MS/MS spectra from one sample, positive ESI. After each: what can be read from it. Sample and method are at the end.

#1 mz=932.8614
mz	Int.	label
95.085	160	C7H11+
109.101	122	C8H13+
135.117	103	C10H15+
265.252	153	C18H33O+
575.502	127	C37H67O4+
603.533	432	C39H71O4+
605.549	123	C39H73O4+
633.580	1000	C41H77O4+
659.596	199	C43H79O4+
661.612	248	C43H81O4+
Best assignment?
Lipid: TG 56:2 (C59H110O6, [M+NH4]+). Observed at 29.7 min.

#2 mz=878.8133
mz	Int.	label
95.085	271	C7H11+
109.101	251	C8H13+
563.502	238	C36H67O4+
565.517	248	C36H69O4+
577.517	604	C37H69O4+
579.532	774	C37H71O4+
591.533	1000	C38H71O4+
593.548	276	C38H73O4+
605.548	630	C39H73O4+
619.564	212	C40H75O4+
Identity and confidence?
Lipid: TG 52:1 (C55H104O6, [M+NH4]+). Only the total of carbons and double bonds is known. Observed at 28.9 min.

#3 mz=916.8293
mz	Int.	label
95.085	278	C7H11+
97.101	169	C7H13+
109.101	231	C8H13+
121.101	173	C9H13+
135.116	175	C10H15+
265.252	228	C18H33O+
589.518	175	C38H69O4+
603.533	673	C39H71O4+
617.549	1000	C40H73O4+
619.564	348	C40H75O4+
Best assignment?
triacylglycerol; TG 55:3; C58H106O6; [M+NH4]+. Sum composition; the individual chains are not resolved. Observed at 28.8 min.

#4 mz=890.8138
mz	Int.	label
95.085	221	C7H11+
109.101	184	C8H13+
135.116	131	C10H15+
265.252	144	C18H33O+
577.517	646	C37H69O4+
589.517	161	C38H69O4+
591.533	1000	C38H71O4+
603.532	334	C39H71O4+
605.549	283	C39H73O4+
617.548	388	C40H73O4+
Identity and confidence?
[M+NH4]+ of TG 53:2, C56H104O6 (rule-based lipid annotation). Observed at 28.9 min.

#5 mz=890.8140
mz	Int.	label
95.085	164	C7H11+
109.101	127	C8H13+
265.251	140	C18H33O+
577.517	294	C37H69O4+
589.518	111	C38H69O4+
591.533	1000	C38H71O4+
603.533	397	C39H71O4+
605.549	177	C39H73O4+
617.548	224	C40H73O4+
619.564	104	C40H75O4+
Annotation?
Lipid: TG 53:2 (C56H104O6, [M+NH4]+). Observed at 28.7 min.

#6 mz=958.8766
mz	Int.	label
95.085	370	C7H11+
97.101	167	C7H13+
109.101	276	C8H13+
121.101	188	C9H13+
123.117	189	C9H15+
135.117	195	C10H15+
265.252	178	C18H33O+
601.517	737	C39H69O4+
659.595	866	C43H79O4+
661.612	1000	C43H81O4+
Best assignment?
Lipid: TG 58:3 (C61H112O6, [M+NH4]+). Observed at 29.8 min.

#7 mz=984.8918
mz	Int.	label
95.085	253	C7H11+
109.101	180	C8H13+
123.116	134	C9H15+
263.236	151	C18H31O+
384.325	174	C26H42NO+
385.328	126	C23H45O4+
599.502	293	C39H67O4+
601.517	485	C39H69O4+
685.610	424	C45H81O4+
687.626	1000	C45H83O4+
Annotation?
Lipid: TG 60:4 (C63H114O6, [M+NH4]+). Only the total of carbons and double bonds is known. Observed at 29.8 min.

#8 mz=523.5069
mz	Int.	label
95.085	237	C7H11+
97.101	174	C7H13+
99.117	93	C7H15+
109.101	193	C8H13+
111.116	107	C8H15+
123.116	130	C9H15+
137.132	85	C10H17+
239.236	116	C16H31O+
297.279	179	C19H37O2+
523.510	1000	C34H67O3+ precursor
Identity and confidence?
Level 4: C34H67O3+. Observed at 29.9 min.

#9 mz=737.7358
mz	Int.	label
95.085	78	C7H11+
97.101	92	C7H13+
109.101	66	C8H13+
111.116	94	C8H15+
113.132	28
123.116	59	C9H15+
207.211	30
283.263	38
299.257	277	C18H35O3+
509.491	1000	C33H65O3+
Annotation?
The ion is C48H97O4+. Confidence 0.91. Observed at 29.1 min.

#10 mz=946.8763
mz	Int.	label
95.085	313	C7H11+
109.101	252	C8H13+
265.252	203	C18H33O+
577.517	274	C37H69O4+
603.532	255	C39H71O4+
619.564	249	C40H75O4+
633.580	274	C41H77O4+
647.595	1000	C42H79O4+
661.612	205	C43H81O4+
673.610	282	C44H81O4+
Identity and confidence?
triacylglycerol; TG 57:2; C60H112O6; [M+NH4]+. Only the total of carbons and double bonds is known. Observed at 30.0 min.

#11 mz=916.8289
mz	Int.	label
547.482	252
589.518	188	C38H69O4+
591.563	60
603.555	519	C36H75O6+
617.584	1000	C41H77O3+
619.566	115	C40H75O4+
629.542	126
631.592	210
645.622	540
899.845	473
Annotation?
Likely formula C58H106O6 ([M+NH4]+, ion C58H110NO6+). Confidence 1.00. Observed at 28.6 min.

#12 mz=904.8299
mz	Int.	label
95.085	121	C7H11+
97.101	75	C7H13+
109.101	94	C8H13+
135.117	74	C10H15+
265.252	153	C18H33O+
577.518	211	C37H69O4+
603.533	430	C39H71O4+
605.549	1000	C39H73O4+
631.564	205	C41H75O4+
633.580	68	C41H77O4+
Best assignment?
Lipid: TG 54:2 (C57H106O6, [M+NH4]+). Observed at 29.0 min.

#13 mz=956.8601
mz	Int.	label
95.085	200	C7H11+
97.101	74	C7H13+
109.101	157	C8H13+
121.101	82	C9H13+
123.116	114	C9H15+
135.116	77	C10H15+
263.236	150	C18H31O+
599.502	470	C39H67O4+
657.579	88	C43H77O4+
659.595	1000	C43H79O4+
What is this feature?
triacylglycerol; TG 58:4; C61H110O6; [M+NH4]+. Observed at 29.2 min.

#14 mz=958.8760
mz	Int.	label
95.085	194	C7H11+
97.101	131	C7H13+
109.101	144	C8H13+
135.117	136	C10H15+
265.252	169	C18H33O+
575.502	373	C37H67O4+
603.533	247	C39H71O4+
631.564	589	C41H75O4+
659.595	1000	C43H79O4+
687.627	516	C45H83O4+
Annotation?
Lipid: TG 58:3 (C61H112O6, [M+NH4]+). Observed at 29.5 min.

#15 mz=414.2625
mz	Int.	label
97.064	20	C6H9O+
109.064	21	C7H9O+
123.116	11
200.070	17	C12H10NO2+
204.065	11
216.065	421	C12H10NO3+
230.081	24	C13H12NO3+
258.112	15
396.252	105	C25H34NO3+ (H2O lost)
414.263	1000	C25H36NO4+ precursor
What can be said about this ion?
Likely formula C25H35NO4 ([M+H]+, ion C25H36NO4+). Confidence 0.99. Observed at 30.1 min.
Candidates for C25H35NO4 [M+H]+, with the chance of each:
CCC(C)CC(C)CCC1CCCC(c2c(O)c(-c3ccc(O)cc3)c[nH]c2=O)O1 0.21
CCC(C)CC(C)CCC1CCCC(c2c(O)c(-c3ccccc3)cn(O)c2=O)O1 (in silico) 0.04
not listed 0.75

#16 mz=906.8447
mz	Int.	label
95.085	343	C7H11+
109.101	303	C8H13+
579.532	328	C37H71O4+
591.533	766	C38H71O4+
605.549	355	C39H73O4+
607.564	507	C39H75O4+
619.564	1000	C40H75O4+
621.579	220	C40H77O4+
633.579	218	C41H77O4+
647.596	242	C42H79O4+
Annotation?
Level 3: TG 54:1 | C57H108O6 | [M+NH4]+. Only the total of carbons and double bonds is known. Observed at 29.4 min.

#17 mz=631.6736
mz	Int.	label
95.085	471	C7H11+
97.101	309	C7H13+
109.101	370	C8H13+
111.116	271	C8H15+
123.116	278	C9H15+
137.132	155	C10H17+
267.267	1000	C18H35O+
435.454	138	C30H59O+
613.663	113	C44H85+ (H2O lost)
631.671	561	C44H87O+ precursor
What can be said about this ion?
The ion is C44H87O+. Confidence 0.92. Observed at 29.9 min.
Candidates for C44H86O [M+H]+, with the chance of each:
CCCCCCCCC=CCCCCCCCC(=O)CCCCCCCCCCCCCCCCCCCCCCCCCC (in silico) 0.08
CCCCCCCCCCCCCCCCCCCCCCCCCCC=CC(=O)CCCCCCCCCCCCCCC (in silico) 0.03
not listed 0.89

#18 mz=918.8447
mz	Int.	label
563.599	81
591.617	429
603.649	380
605.601	230
617.641	108
619.636	1000	C42H83O2+
631.626	492
633.669	133
647.668	110	C44H87O2+
901.931	240
Identity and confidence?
The ion is C58H112NO6+. Class: Glycerolipids. Confidence 0.95. Observed at 29.1 min.

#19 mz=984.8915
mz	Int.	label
95.085	343	C7H11+
97.101	179	C7H13+
109.101	271	C8H13+
123.116	182	C9H15+
135.116	177	C10H15+
265.252	203	C18H33O+
349.346	239	C24H45O+
601.517	1000	C39H69O4+
685.610	854	C45H81O4+
687.626	967	C45H83O4+
What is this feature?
[M+NH4]+ of TG 60:4, C63H114O6 (rule-based lipid annotation). Sum composition; the individual chains are not resolved. Observed at 29.6 min.

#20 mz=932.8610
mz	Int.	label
95.085	417	C7H11+
97.101	261	C7H13+
109.101	336	C8H13+
549.486	713	C35H65O4+
577.517	366	C37H69O4+
605.549	514	C39H73O4+
619.564	301	C40H75O4+
633.580	1000	C41H77O4+
659.595	965	C43H79O4+
661.611	616	C43H81O4+
Which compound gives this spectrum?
Lipid: TG 56:2 (C59H110O6, [M+NH4]+). Observed at 29.6 min.

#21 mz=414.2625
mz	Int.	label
97.064	13	C6H9O+
109.064	13	C7H9O+
200.070	10
216.065	273	C12H10NO3+
230.081	13	C13H12NO3+
256.096	6
395.364	7
396.252	106	C25H34NO3+ (H2O lost)
396.372	6
414.263	1000	C25H36NO4+ precursor
Which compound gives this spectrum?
Likely formula C25H35NO4 ([M+H]+, ion C25H36NO4+). Confidence 0.99. Observed at 30.2 min.
Candidates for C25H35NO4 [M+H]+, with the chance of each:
CCC(C)CC(C)CCC1CCCC(c2c(O)c(-c3ccc(O)cc3)c[nH]c2=O)O1 0.21
CCC(C)CC(C)CCC1CCCC(c2c(O)c(-c3ccccc3)cn(O)c2=O)O1 (in silico) 0.04
not listed 0.75

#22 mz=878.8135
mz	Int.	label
95.085	197	C7H11+
97.101	103	C7H13+
109.101	156	C8H13+
123.116	84	C9H15+
239.236	95	C16H31O+
265.252	139	C18H33O+
577.517	974	C37H69O4+
579.532	823	C37H71O4+
591.534	130	C38H71O4+
605.548	1000	C39H73O4+
Identity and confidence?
triacylglycerol; TG 52:1; C55H104O6; [M+NH4]+. Only the total of carbons and double bonds is known. Observed at 29.1 min.

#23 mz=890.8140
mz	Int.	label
563.520	82
577.550	305
589.565	114
591.568	1000	C39H75O3+
593.580	57
603.516	381
605.559	200
617.575	214	C40H75NO3+•
619.574	102
873.809	180	C56H107NO5+•
Best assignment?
The ion is C56H108NO6+. Class: Glycerolipids. Confidence 0.92. Observed at 28.7 min.

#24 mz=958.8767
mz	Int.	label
95.085	274	C7H11+
109.101	232	C8H13+
575.502	612	C37H67O4+
601.517	242	C39H69O4+
603.533	283	C39H71O4+
631.564	383	C41H75O4+
659.595	1000	C43H79O4+
661.612	651	C43H81O4+
685.611	411	C45H81O4+
687.626	247	C45H83O4+
What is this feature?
triacylglycerol; TG 58:3; C61H112O6; [M+NH4]+. Observed at 29.7 min.

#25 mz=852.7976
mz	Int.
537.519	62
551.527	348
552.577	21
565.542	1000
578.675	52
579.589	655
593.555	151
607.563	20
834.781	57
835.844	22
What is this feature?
The ion is C53H106NO6+. Class: Glycerolipids. Confidence 0.90. Observed at 28.6 min.

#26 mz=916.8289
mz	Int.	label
95.085	213	C7H11+
109.101	160	C8H13+
135.116	157	C10H15+
265.252	175	C18H33O+
547.471	258	C35H63O4+
589.518	179	C38H69O4+
603.533	501	C39H71O4+
617.548	1000	C40H73O4+
631.563	210	C41H75O4+
645.580	524	C42H77O4+
What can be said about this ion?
triacylglycerol; TG 55:3; C58H106O6; [M+NH4]+. Observed at 28.6 min.

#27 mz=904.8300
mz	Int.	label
95.085	125	C7H11+
97.101	68	C7H13+
109.101	106	C8H13+
265.252	150	C18H33O+
575.501	75	C37H67O4+
577.518	87	C37H69O4+
603.533	591	C39H71O4+
605.548	1000	C39H73O4+
607.564	113	C39H75O4+
631.563	141	C41H75O4+
Identity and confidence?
[M+NH4]+ of TG 54:2, C57H106O6 (rule-based lipid annotation). Sum composition; the individual chains are not resolved. Observed at 29.1 min.

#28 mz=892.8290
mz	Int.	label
95.085	388	C7H11+
97.101	252	C7H13+
109.101	342	C8H13+
565.517	261	C36H69O4+
577.517	494	C37H69O4+
579.533	325	C37H71O4+
591.534	645	C38H71O4+
593.548	893	C38H73O4+
605.549	1000	C39H73O4+
619.564	588	C40H75O4+
Annotation?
[M+NH4]+ of TG 53:1, C56H106O6 (rule-based lipid annotation). Observed at 29.2 min.

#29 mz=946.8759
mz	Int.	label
95.085	378	C7H11+
109.101	293	C8H13+
575.502	309	C37H67O4+
603.533	335	C39H71O4+
633.580	288	C41H77O4+
647.596	1000	C42H79O4+
649.612	293	C42H81O4+
661.612	256	C43H81O4+
673.611	296	C44H81O4+
675.627	323	C44H83O4+
What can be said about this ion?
Lipid: TG 57:2 (C60H112O6, [M+NH4]+). Only the total of carbons and double bonds is known. Observed at 30.1 min.

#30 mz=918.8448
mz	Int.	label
95.085	326	C7H11+
109.101	251	C8H13+
549.486	223	C35H65O4+
591.533	345	C38H71O4+
603.532	283	C39H71O4+
605.549	462	C39H73O4+
619.564	1000	C40H75O4+
631.563	305	C41H75O4+
645.580	346	C42H77O4+
647.595	343	C42H79O4+
Identity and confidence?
Level 3: TG 55:2 | C58H108O6 | [M+NH4]+. Observed at 29.3 min.

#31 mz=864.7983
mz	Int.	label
95.085	255	C7H11+
109.101	197	C8H13+
551.503	173	C35H67O4+
563.502	429	C36H67O4+
565.517	689	C36H69O4+
577.517	1000	C37H69O4+
579.533	296	C37H71O4+
591.533	805	C38H71O4+
593.549	258	C38H73O4+
605.548	286	C39H73O4+
Annotation?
[M+NH4]+ of TG 51:1, C54H102O6 (rule-based lipid annotation). Only the total of carbons and double bonds is known. Observed at 28.7 min.

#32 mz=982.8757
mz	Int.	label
95.085	467	C7H11+
109.101	379	C8H13+
121.101	338	C9H13+
123.116	291	C9H15+
135.116	254	C10H15+
261.221	218	C18H29O+
597.486	686	C39H65O4+
599.502	302	C39H67O4+
685.611	1000	C45H81O4+
687.627	884	C45H83O4+
Best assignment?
[M+NH4]+ of TG 60:5, C63H112O6 (rule-based lipid annotation). Observed at 29.3 min.

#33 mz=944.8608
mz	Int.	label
95.085	405	C7H11+
109.101	317	C8H13+
121.101	228	C9H13+
135.116	236	C10H15+
575.502	367	C37H67O4+
617.548	528	C40H73O4+
631.564	491	C41H75O4+
645.580	1000	C42H77O4+
659.595	218	C43H79O4+
673.610	462	C44H81O4+
Annotation?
Level 3: TG 57:3 | C60H110O6 | [M+NH4]+. Observed at 29.3 min.

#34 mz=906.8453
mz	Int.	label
95.085	322	C7H11+
97.101	184	C7H13+
109.101	254	C8H13+
265.252	181	C18H33O+
549.486	210	C35H65O4+
577.518	505	C37H69O4+
605.549	1000	C39H73O4+
607.564	839	C39H75O4+
633.580	720	C41H77O4+
635.596	221	C41H79O4+
Identity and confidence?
Lipid: TG 54:1 (C57H108O6, [M+NH4]+). Only the total of carbons and double bonds is known. Observed at 29.7 min.

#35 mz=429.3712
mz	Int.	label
149.096	68	C10H13O+
163.111	185	C11H15O+
165.090	1000	C10H13O2+
177.090	88	C11H13O2+
191.106	104	C12H15O2+
205.122	144	C13H17O2+
219.137	109	C14H19O2+
233.153	63	C15H21O2+
401.341	58	C27H45O2+ (C2H4 lost)
429.371	599	C29H49O2+ precursor
What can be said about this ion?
The ion is C29H49O2+. Confidence 0.98. Observed at 29.6 min.

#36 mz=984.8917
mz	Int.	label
95.085	243	C7H11+
109.101	157	C8H13+
121.101	90	C9H13+
123.116	110	C9H15+
263.236	178	C18H31O+
384.325	129	C26H42NO+
385.329	81	C23H45O4+
599.502	603	C39H67O4+
685.609	80	C45H81O4+
687.626	1000	C45H83O4+
What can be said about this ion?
Lipid: TG 60:4 (C63H114O6, [M+NH4]+). Observed at 29.9 min.

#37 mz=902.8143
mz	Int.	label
95.085	93	C7H11+
109.101	64	C8H13+
121.101	68	C9H13+
135.116	72	C10H15+
247.241	54	C18H31+
265.252	165	C18H33O+
339.288	49	C21H39O3+
601.517	121	C39H69O4+
603.532	1000	C39H71O4+
605.548	145	C39H73O4+
What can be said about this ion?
Lipid: TG 54:3 (C57H104O6, [M+NH4]+). Only the total of carbons and double bonds is known. Observed at 28.6 min.

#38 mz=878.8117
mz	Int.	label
95.085	165	C7H11+
97.101	110	C7H13+
109.101	145	C8H13+
563.502	161	C36H67O4+
577.517	325	C37H69O4+
579.532	538	C37H71O4+
591.533	1000	C38H71O4+
593.547	156	C38H73O4+
605.547	203	C39H73O4+
619.565	126	C40H75O4+
Best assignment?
Level 3: TG 52:1 | C55H104O6 | [M+NH4]+. Observed at 28.7 min.

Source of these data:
Source given for the study: soil microbial community
Mass spectrometer: LTQ Orbitrap Velos Pro
Treatment: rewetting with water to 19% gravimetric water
Material: arid grassland soil
Method: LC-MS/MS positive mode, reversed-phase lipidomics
Time: 30 min after wet-up
Study: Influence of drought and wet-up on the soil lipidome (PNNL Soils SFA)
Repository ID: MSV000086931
